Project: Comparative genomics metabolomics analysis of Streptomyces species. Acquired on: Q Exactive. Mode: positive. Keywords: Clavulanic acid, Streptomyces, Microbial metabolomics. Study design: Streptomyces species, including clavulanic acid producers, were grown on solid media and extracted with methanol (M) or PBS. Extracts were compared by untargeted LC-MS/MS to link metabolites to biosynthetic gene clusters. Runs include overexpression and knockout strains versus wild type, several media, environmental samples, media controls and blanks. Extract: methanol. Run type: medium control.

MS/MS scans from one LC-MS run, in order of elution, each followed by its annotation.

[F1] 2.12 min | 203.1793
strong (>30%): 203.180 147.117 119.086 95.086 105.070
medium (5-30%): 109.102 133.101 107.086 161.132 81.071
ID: The ion is best explained as C15H23+.
Fragment ions: 81.071 C6H9+; 95.086 C7H11+; 105.070 C8H9+ loss of C7H14; 107.086 C8H11+ loss of C7H12; 109.102 C8H13+ loss of C7H10; 119.086 C9H11+ loss of C6H12; 133.101 C10H13+ loss of C5H10; 147.117 C11H15+ loss of C4H8; 161.132 C12H17+ loss of C3H6; 203.180 precursor

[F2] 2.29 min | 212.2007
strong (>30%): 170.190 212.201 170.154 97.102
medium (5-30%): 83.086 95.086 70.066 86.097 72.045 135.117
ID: Ion C13H26NO+, likely [M+H]+ of C13H25NO; structure open.
Chance of each structure for C13H25NO [M+H]+: N-undec-10-enylacetamide, C=CCCCCCCCCCNC(C)=O, p=0.16; other, p=0.84
Fragment ions: 70.066 C4H8N+; 72.045 C3H6NO+; 83.086 C6H11+; 86.097 C5H12N+; 95.086 C7H11+; 97.102 C7H13+; 135.117 C10H15+ loss of C3H11NO; 170.154 C10H20NO+ loss of C3H6; 170.190 C11H24N+ loss of C2H2O; 212.201 precursor

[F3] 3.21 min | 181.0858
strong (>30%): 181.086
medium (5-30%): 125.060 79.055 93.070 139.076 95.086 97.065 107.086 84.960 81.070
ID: Ion C10H13O3+, likely [M+H]+ of C10H12O3; structure open.
Chance of each structure for C10H12O3 [M+H]+: Anisyl acetate, COc1ccc(COC(C)=O)cc1, p=0.13; Ethyl (R)-(-)-mandelate, CCOC(=O)C(O)c1ccccc1, p=0.12; other, p=0.75
Fragment ions: 79.055 C6H7+; 81.070 C6H9+; 93.070 C7H9+ loss of C3H4O3; 95.086 C7H11+ loss of C3H2O3; 97.065 C6H9O+ loss of C4H4O2; 107.086 C8H11+ loss of C2H2O3; 125.060 C7H9O2+ loss of C3H4O; 139.076 C8H11O2+ loss of C2H2O; 181.086 precursor

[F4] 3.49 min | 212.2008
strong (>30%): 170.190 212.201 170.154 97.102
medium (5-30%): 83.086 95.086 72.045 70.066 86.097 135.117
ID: Ion C13H26NO+, likely [M+H]+ of C13H25NO; structure open.
Chance of each structure for C13H25NO [M+H]+: N-undec-10-enylacetamide, C=CCCCCCCCCCNC(C)=O, p=0.16; other, p=0.84
Fragment ions: 70.066 C4H8N+; 72.045 C3H6NO+; 83.086 C6H11+; 86.097 C5H12N+; 95.086 C7H11+; 97.102 C7H13+; 135.117 C10H15+ loss of C3H11NO; 170.154 C10H20NO+ loss of C3H6; 170.190 C11H24N+ loss of C2H2O; 212.201 precursor

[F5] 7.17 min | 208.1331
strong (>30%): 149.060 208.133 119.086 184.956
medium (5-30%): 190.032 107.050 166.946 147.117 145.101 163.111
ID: Composition C12H18NO2+; not identified further.
Fragment ions: 107.050 C7H7O+; 119.086 C9H11+ loss of C3H7NO2; 145.101 C11H13+ loss of CH5NO2; 147.117 C11H15+ loss of CH3NO2; 149.060 C9H9O2+ loss of C3H9N; 163.111 C11H15O+ loss of CH3NO; 208.133 precursor

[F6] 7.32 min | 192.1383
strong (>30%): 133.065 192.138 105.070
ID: Composition C12H18NO+; not identified further.
Chance of each structure for C12H18NO [M]+: (4-acetylphenyl)methyl-trimethylazanium, CC(=O)c1ccc(C[N+](C)(C)C)cc1, p=0.41; other, p=0.59
Fragment ions: 105.070 C8H9+ loss of C4H9NO; 133.065 C9H9O+ loss of C3H9N; 192.138 precursor

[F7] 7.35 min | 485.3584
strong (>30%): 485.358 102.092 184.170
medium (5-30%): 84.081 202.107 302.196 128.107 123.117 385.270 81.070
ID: Ion C26H49N2O6+, likely [M+H]+ of C26H48N2O6; structure open. Class: Piperidines.
Chance of each structure for C26H48N2O6 [M+H]+: CC1(C)CC(OC(=O)CCC(=O)OC2CC(C)(C)N(CCO)C(C)(C)C2)CC(C)(C)N1CCO, p=0.49; CCON1C(C)(C)CC(OC(=O)CCC(=O)OC2CC(C)(C)N(OCC)C(C)(C)C2)CC1(C)C, p=0.05; other, p=0.46
Fragment ions: 81.070 C6H9+; 84.081 C5H10N+; 102.092 C5H12NO+; 123.117 C9H15+; 128.107 C7H14NO+; 184.170 C11H22NO+; 202.107 C9H16NO4+; 302.196 C15H28NO5+; 385.270 C20H37N2O5+; 485.358 precursor

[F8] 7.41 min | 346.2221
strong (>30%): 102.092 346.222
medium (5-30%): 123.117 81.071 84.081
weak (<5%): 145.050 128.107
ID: Composition C17H32NO6+; not identified further.
Fragment ions: 81.071 C6H9+; 84.081 C5H10N+; 102.092 C5H12NO+; 123.117 C9H15+; 128.107 C7H14NO+; 145.050 C6H9O4+; 346.222 precursor

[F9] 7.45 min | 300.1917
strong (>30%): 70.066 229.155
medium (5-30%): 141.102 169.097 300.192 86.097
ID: Ion C14H26N3O4+, likely [M+H]+ of C14H25N3O4; structure open.
Chance of each structure for C14H25N3O4 [M+H]+: Ala-Pro-Ile, CCC(C)C(NC(=O)C1CCCN1C(=O)C(C)N)C(=O)O, p=0.48; Ala-Pro-Leu, CC(C)CC(NC(=O)C1CCCN1C(=O)C(C)N)C(=O)O, p=0.12; other, p=0.40
Fragment ions: 70.066 C4H8N+; 86.097 C5H12N+; 141.102 C7H13N2O+; 169.097 C8H13N2O2+; 229.155 C11H21N2O3+ loss of C3H5NO; 300.192 precursor

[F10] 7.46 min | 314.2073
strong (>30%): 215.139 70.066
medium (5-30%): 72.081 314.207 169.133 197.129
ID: Ion C15H28N3O4+, likely [M+H]+ of C15H27N3O4; structure open.
Chance of each structure for C15H27N3O4 [M+H]+: Val-Pro-Val, CC(C)C(N)C(=O)N1CCCC1C(=O)NC(C(=O)O)C(C)C, p=0.22; Pro-Val-Val, CC(C)C(NC(=O)C(NC(=O)C1CCCN1)C(C)C)C(=O)O, p=0.08; Val-Val-Pro, CC(C)C(N)C(=O)NC(C(=O)N1CCCC1C(=O)O)C(C)C, p=0.06; other, p=0.64
Fragment ions: 70.066 C4H8N+; 72.081 C4H10N+; 169.133 C9H17N2O+; 197.129 C10H17N2O2+; 215.139 C10H19N2O3+ loss of C5H9NO; 314.207 precursor

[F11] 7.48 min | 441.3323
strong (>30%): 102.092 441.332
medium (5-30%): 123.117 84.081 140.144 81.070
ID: Ion C24H45N2O5+, likely [M+H]+ of C24H44N2O5; structure open. Class: Piperidines.
Chance of each structure for C24H44N2O5 [M+H]+: CC1(C)CC(OC(=O)CCC(=O)OC2CC(C)(C)N(CCO)C(C)(C)C2)CC(C)(C)N1 (in silico), p=0.16; other, p=0.84
Fragment ions: 81.070 C6H9+; 84.081 C5H10N+; 102.092 C5H12NO+; 123.117 C9H15+; 140.144 C9H18N+; 441.332 precursor

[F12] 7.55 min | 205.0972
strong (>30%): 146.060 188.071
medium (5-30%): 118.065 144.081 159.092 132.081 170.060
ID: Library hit: Tryptophan; C11H12N2O2; [M+H]+; NC(Cc1c[nH]c2ccccc12)C(=O)O. Alternative with the same formula: O=C(O)CNCc1c[nH]c2ccccc12.
Fragment ions: 118.065 C8H8N+ loss of C3H5NO2; 132.081 C9H10N+ loss of C2H3NO2; 144.081 C10H10N+ loss of CH3NO2; 146.060 C9H8NO+ loss of C2H5NO; 159.092 C10H11N2+ loss of CH2O2; 170.060 C11H8NO+ loss of H2O + NH3; 188.071 C11H10NO2+ loss of NH3

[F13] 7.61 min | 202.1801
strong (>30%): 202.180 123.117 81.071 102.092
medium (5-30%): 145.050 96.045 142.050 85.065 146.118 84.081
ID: Composition C11H24NO2+; not identified further.
Fragment ions: 81.071 C6H9+; 84.081 C5H10N+; 85.065 C5H9O+; 102.092 C5H12NO+; 123.117 C9H15+ loss of C2H9NO2; 146.118 C7H16NO2+ loss of C4H8; 202.180 precursor

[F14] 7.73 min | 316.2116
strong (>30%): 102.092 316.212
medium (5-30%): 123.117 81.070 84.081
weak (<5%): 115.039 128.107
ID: Ion C16H30NO5+, likely [M+H]+ of C16H29NO5; structure open.
Chance of each structure for C16H29NO5 [M+H]+: COC(=O)CCC(=O)OCCN1C(C)(C)CC(O)CC1(C)C, p=0.11; CC1(C)CC(OC(=O)CCCC(=O)O)CC(C)(C)N1CCO (in silico), p=0.03; COC(=O)CCC(=O)OC1CC(C)(C)N(CCO)C(C)(C)C1 (in silico), p=0.03; other, p=0.83
Fragment ions: 81.070 C6H9+; 84.081 C5H10N+; 102.092 C5H12NO+; 115.039 C5H7O3+; 123.117 C9H15+; 128.107 C7H14NO+; 316.212 precursor

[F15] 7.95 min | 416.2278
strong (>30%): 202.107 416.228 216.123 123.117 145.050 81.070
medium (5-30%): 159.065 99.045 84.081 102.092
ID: Ion C20H34NO8+, likely [M+H]+ of C20H33NO8; structure open.
Fragment ions: 81.070 C6H9+; 84.081 C5H10N+; 99.045 C5H7O2+; 102.092 C5H12NO+; 123.117 C9H15+; 145.050 C6H9O4+; 159.065 C7H11O4+; 202.107 C9H16NO4+; 216.123 C10H18NO4+; 416.228 precursor

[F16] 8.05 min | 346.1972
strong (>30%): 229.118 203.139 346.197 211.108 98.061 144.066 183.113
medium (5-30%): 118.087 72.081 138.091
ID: Ion C15H28N3O6+, likely [M+H]+ of C15H27N3O6; structure open. Class: Carboxylic acids and derivatives.
Fragment ions: 72.081 C4H10N+; 98.061 C5H8NO+; 118.087 C5H12NO2+; 138.091 C8H12NO+; 144.066 C6H10NO3+; 183.113 C9H15N2O2+; 203.139 C9H19N2O3+; 211.108 C10H15N2O3+; 229.118 C10H17N2O4+; 346.197 precursor

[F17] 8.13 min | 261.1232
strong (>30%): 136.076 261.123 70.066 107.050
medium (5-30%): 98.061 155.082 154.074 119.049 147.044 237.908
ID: [M+H]+ of cyclo(tyrosyl-prolyl) (C14H16N2O3); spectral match. O=C1C(Cc2ccc(O)cc2)N=C(O)C2CCCN12.
Fragment ions: 70.066 C4H8N+ pyrrolinium (proline/pyrrolidine immonium); 98.061 C5H8NO+; 107.050 C7H7O+ hydroxybenzyl; 119.049 C8H7O+; 136.076 C8H10NO+ tyrosine immonium; 147.044 C9H7O2+; 155.082 C7H11N2O2+ (piece *C1N=C(O)C2CCCN2C1=O); 261.123 precursor

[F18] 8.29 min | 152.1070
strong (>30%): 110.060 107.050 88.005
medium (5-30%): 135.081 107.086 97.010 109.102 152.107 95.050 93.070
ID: Composition C9H14NO+; not identified further.
Fragment ions: 93.070 C7H9+ loss of C2H5NO; 95.050 C6H7O+ loss of C3H7N; 107.050 C7H7O+ loss of C2H7N; 107.086 C8H11+ loss of CH3NO; 109.102 C8H13+ loss of HNCO; 110.060 C6H8NO+ loss of C3H6; 135.081 C9H11O+ loss of NH3; 152.107 precursor

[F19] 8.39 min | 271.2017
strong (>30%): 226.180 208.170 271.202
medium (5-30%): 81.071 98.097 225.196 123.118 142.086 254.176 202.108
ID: Ion C14H27N2O3+, likely [M+H]+ of C14H26N2O3; structure open.
Fragment ions: 81.071 C6H9+; 98.097 C6H12N+; 123.118 C9H15+; 142.086 C7H12NO2+; 208.170 C13H22NO+ loss of CH5NO2; 225.196 C13H25N2O+ loss of CH2O2; 226.180 C13H24NO2+ loss of CH3NO; 254.176 C14H24NO3+ loss of NH3; 271.202 precursor

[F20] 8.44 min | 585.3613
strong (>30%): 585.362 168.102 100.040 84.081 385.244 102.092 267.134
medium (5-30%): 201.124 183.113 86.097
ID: Ion C27H49N6O8+, likely [M+H]+ of C27H48N6O8; structure open.
Chance of each structure for C27H48N6O8 [M+H]+: dehydroxynocardamine, O=C1CCC(O)=NCCCCCN=C(O)CCC(O)=NCCCCCN(O)C(=O)CCC(O)=NCCCCCN1O, p=0.30; O=C1CCC(=O)NCCCCCN(O)C(=O)CCC(=O)NCCCCCNC(=O)CCC(=O)N(O)CCCCCN1 (in silico), p=0.09; other, p=0.61
Fragment ions: 84.081 C5H10N+; 86.097 C5H12N+; 100.040 C4H6NO2+; 102.092 C5H12NO+; 168.102 C9H14NO2+; 183.113 C9H15N2O2+; 201.124 C9H17N2O3+; 267.134 C13H19N2O4+; 585.362 precursor

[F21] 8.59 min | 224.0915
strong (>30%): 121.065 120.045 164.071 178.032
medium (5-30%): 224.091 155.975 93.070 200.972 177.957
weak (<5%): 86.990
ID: Composition C11H14NO4+; not identified further.
Fragment ions: 93.070 C7H9+; 120.045 C7H6NO+; 121.065 C8H9O+; 164.071 C9H10NO2+ loss of C2H4O2; 224.091 precursor

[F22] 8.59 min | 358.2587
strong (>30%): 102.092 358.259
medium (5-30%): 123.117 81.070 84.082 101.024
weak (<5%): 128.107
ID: Ion formula probably C19H36NO5+.
Chance of each structure for C19H35NO5 [M+H]+: CCCCOC(=O)CCC(=O)OC1CC(C)(C)N(CCO)C(C)(C)C1 (in silico), p=0.12; other, p=0.88
Fragment ions: 81.070 C6H9+; 84.082 C5H10N+; 101.024 C4H5O3+; 102.092 C5H12NO+; 123.117 C9H15+; 128.107 C7H14NO+; 358.259 precursor

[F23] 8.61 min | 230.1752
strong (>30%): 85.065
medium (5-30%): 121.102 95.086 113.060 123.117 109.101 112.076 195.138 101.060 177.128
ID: Composition C12H24NO3+; not identified further.
Fragment ions: 85.065 C5H9O+; 95.086 C7H11+; 101.060 C5H9O2+; 109.101 C8H13+; 113.060 C6H9O2+; 121.102 C9H13+; 123.117 C9H15+; 177.128 C12H17O+ loss of 2 H2O + NH3; 195.138 C12H19O2+ loss of H2O + NH3

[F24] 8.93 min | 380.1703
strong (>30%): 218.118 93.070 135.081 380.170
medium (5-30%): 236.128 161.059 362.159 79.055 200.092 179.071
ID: Ion C19H26NO7+, likely [M+H]+ of C19H25NO7; structure open.
Fragment ions: 79.055 C6H7+; 93.070 C7H9+; 135.081 C9H11O+; 161.059 C10H9O2+; 179.071 C10H11O3+; 200.092 C9H14NO4+; 218.118 C13H16NO2+; 236.128 C13H18NO3+; 380.170 precursor

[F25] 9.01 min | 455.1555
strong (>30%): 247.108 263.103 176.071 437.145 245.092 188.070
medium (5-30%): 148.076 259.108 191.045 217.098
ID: Tentative: 3,4-Dihydroxyphenyl-thaxtomin A (C22H22N4O7, [M+H]+), CN1C(=O)C(O)(Cc2ccc(O)c(O)c2)N(C)C(=O)C1Cc1c[nH]c2cccc([N+](=O)[O-])c12, or a close isomer.
Fragment ions: 148.076 C9H10NO+; 176.071 C10H10NO2+; 188.070 C11H10NO2+; 191.045 C9H7N2O3+; 217.098 C12H13N2O2+; 245.092 C13H13N2O3+; 247.108 C13H15N2O3+; 259.108 C14H15N2O3+; 263.103 C13H15N2O4+

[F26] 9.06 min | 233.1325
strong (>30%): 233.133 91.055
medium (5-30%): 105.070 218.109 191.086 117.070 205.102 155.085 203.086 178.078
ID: Composition C18H17+; not identified further.
Fragment ions: 91.055 C7H7+; 105.070 C8H9+; 117.070 C9H9+; 155.085 C12H11+ loss of C6H6; 178.078 C14H10+•; 191.086 C15H11+ loss of C3H6; 203.086 C16H11+ loss of C2H6; 205.102 C16H13+ loss of C2H4; 218.109 C17H14+•; 233.133 precursor

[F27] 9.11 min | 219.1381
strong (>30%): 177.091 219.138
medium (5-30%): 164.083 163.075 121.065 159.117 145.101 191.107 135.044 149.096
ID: Composition C14H19O2+; not identified further.
Fragment ions: 121.065 C8H9O+ loss of C6H10O; 135.044 C8H7O2+ loss of C6H12; 145.101 C11H13+ loss of C3H6O2; 149.096 C10H13O+ loss of C4H6O; 159.117 C12H15+ loss of C2H4O2; 163.075 C10H11O2+ loss of C4H8; 164.083 C10H12O2+•; 177.091 C11H13O2+ loss of C3H6; 191.107 C12H15O2+ loss of C2H4; 219.138 precursor

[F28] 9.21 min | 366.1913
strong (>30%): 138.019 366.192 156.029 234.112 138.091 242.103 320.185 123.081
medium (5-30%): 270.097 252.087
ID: Ion C19H28NO6+, likely [M+H]+ of C19H27NO6; structure open.
Chance of each structure for C19H27NO6 [M+H]+: Harzianic acid, CCCC=CC=CC(O)=C1C(=O)C(CC(O)(C(=O)O)C(C)C)N(C)C1=O, p=0.45; other, p=0.55
Fragment ions: 123.081 C8H11O+; 138.019 C6H4NO3+; 138.091 C8H12NO+; 156.029 C6H6NO4+; 234.112 C13H16NO3+; 242.103 C11H16NO5+; 252.087 C12H14NO5+; 270.097 C12H16NO6+ loss of C7H12; 320.185 C18H26NO4+ loss of CH2O2; 366.192 precursor

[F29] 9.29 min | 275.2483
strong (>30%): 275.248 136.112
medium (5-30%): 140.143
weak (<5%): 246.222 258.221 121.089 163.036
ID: Ion C18H31N2+, likely [M+H]+ of C18H30N2; structure open.
Fragment ions: 136.112 C9H14N+; 140.143 C9H18N+; 246.222 C17H28N+ loss of CH3N; 258.221 C18H28N+ loss of NH3; 275.248 precursor

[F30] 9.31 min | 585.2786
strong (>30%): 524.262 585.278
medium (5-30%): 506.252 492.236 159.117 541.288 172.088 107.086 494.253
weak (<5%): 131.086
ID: Level 3: related to the [M+Na]+ ion of Geldanamycin, COc1c(O)cc2c(O)c1C=C(C)CC(OC)C(O)C(C)C=C(C)C(OC(N)=O)C(OC)C=CC=C(C)C(=O)N2, with +H2 (+2.0157 Da). Likely C29H42N2O9, observed as [M+Na]+. Treat the relationship as a lead only.
Fragment ions: 107.086 C8H11+; 131.086 C10H11+; 159.117 C12H15+; 492.236 C27H35NNaO6+ loss of C2H7NO3; 494.253 C27H37NNaO6+ loss of C2H5NO3; 524.262 C28H39NNaO7+ loss of CH3NO2; 541.288 C28H42N2NaO7+ loss of CO2; 585.278 precursor

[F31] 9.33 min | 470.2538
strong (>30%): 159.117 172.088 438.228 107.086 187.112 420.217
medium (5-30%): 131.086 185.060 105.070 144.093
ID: Composition C27H36NO6+; not identified further.
Fragment ions: 105.070 C8H9+; 107.086 C8H11+; 131.086 C10H11+; 144.093 C11H12+•; 159.117 C12H15+; 172.088 C12H12O+•; 185.060 C12H9O2+; 187.112 C13H15O+; 420.217 C26H30NO4+ loss of CH6O2; 438.228 C26H32NO5+ loss of CH4O

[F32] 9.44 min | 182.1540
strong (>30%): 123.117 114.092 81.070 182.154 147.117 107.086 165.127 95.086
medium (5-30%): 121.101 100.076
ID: Composition C11H20NO+; not identified further.
Fragment ions: 81.070 C6H9+; 95.086 C7H11+ loss of C4H9NO; 100.076 C5H10NO+ loss of C6H10; 107.086 C8H11+ loss of C3H9NO; 114.092 C6H12NO+ loss of C5H8; 121.101 C9H13+ loss of C2H7NO; 123.117 C9H15+ loss of C2H5NO; 147.117 C11H15+ loss of H2O + NH3; 165.127 C11H17O+ loss of NH3; 182.154 precursor

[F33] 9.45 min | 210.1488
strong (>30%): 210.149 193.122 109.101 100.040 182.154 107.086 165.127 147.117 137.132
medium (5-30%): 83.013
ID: Composition C12H20NO2+; not identified further.
Fragment ions: 83.013 C4H3O2+; 100.040 C4H6NO2+; 107.086 C8H11+; 109.101 C8H13+; 137.132 C10H17+ loss of C2H3NO2; 147.117 C11H15+ loss of CH5NO2; 165.127 C11H17O+ loss of CH3NO; 182.154 C11H20NO+ loss of CO; 193.122 C12H17O2+ loss of NH3; 210.149 precursor

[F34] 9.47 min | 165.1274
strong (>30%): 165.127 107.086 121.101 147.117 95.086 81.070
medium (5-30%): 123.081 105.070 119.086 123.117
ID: Composition C11H17O+; not identified further. Co-elutes with F32, which gives this ion as a fragment: possibly formed in the source.
Fragment ions: 81.070 C6H9+ loss of C5H8O; 95.086 C7H11+ loss of C4H6O; 105.070 C8H9+ loss of C3H8O; 107.086 C8H11+ loss of C3H6O; 119.086 C9H11+ loss of C2H6O; 121.101 C9H13+ loss of C2H4O; 123.081 C8H11O+ loss of C3H6; 123.117 C9H15+ loss of C2H2O; 147.117 C11H15+ loss of H2O; 165.127 precursor

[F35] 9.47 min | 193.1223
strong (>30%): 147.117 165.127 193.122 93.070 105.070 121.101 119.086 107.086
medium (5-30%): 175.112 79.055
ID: Composition C12H17O2+; not identified further.
Fragment ions: 79.055 C6H7+; 93.070 C7H9+; 105.070 C8H9+ loss of C4H8O2; 107.086 C8H11+ loss of C4H6O2; 119.086 C9H11+ loss of C3H6O2; 121.101 C9H13+ loss of C3H4O2; 147.117 C11H15+ loss of CH2O2; 165.127 C11H17O+ loss of CO; 175.112 C12H15O+ loss of H2O; 193.122 precursor

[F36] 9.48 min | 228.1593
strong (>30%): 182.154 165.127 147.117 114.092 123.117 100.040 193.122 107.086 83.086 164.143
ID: Composition C12H22NO3+; not identified further.
Fragment ions: 83.086 C6H11+; 100.040 C4H6NO2+; 107.086 C8H11+; 114.092 C6H12NO+; 123.117 C9H15+; 147.117 C11H15+ loss of CH7NO3; 164.143 C11H18N+ loss of CH2O2 + H2O; 165.127 C11H17O+ loss of CH5NO2; 182.154 C11H20NO+ loss of CH2O2; 193.122 C12H17O2+ loss of H2O + NH3

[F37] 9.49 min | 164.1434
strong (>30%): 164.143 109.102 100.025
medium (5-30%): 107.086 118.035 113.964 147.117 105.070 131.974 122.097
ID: Composition C11H18N+; not identified further.
Fragment ions: 105.070 C8H9+ loss of C3H9N; 107.086 C8H11+ loss of C3H7N; 109.102 C8H13+ loss of C3H5N; 122.097 C8H12N+ loss of C3H6; 147.117 C11H15+ loss of NH3; 164.143 precursor

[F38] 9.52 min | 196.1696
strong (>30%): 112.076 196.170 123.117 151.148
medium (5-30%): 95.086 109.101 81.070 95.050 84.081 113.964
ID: Composition C12H22NO+; not identified further.
Fragment ions: 81.070 C6H9+; 84.081 C5H10N+; 95.050 C6H7O+; 95.086 C7H11+; 109.101 C8H13+ loss of C4H9NO; 112.076 C6H10NO+ loss of C6H12; 123.117 C9H15+ loss of C3H7NO; 151.148 C11H19+ loss of CH3NO; 196.170 precursor
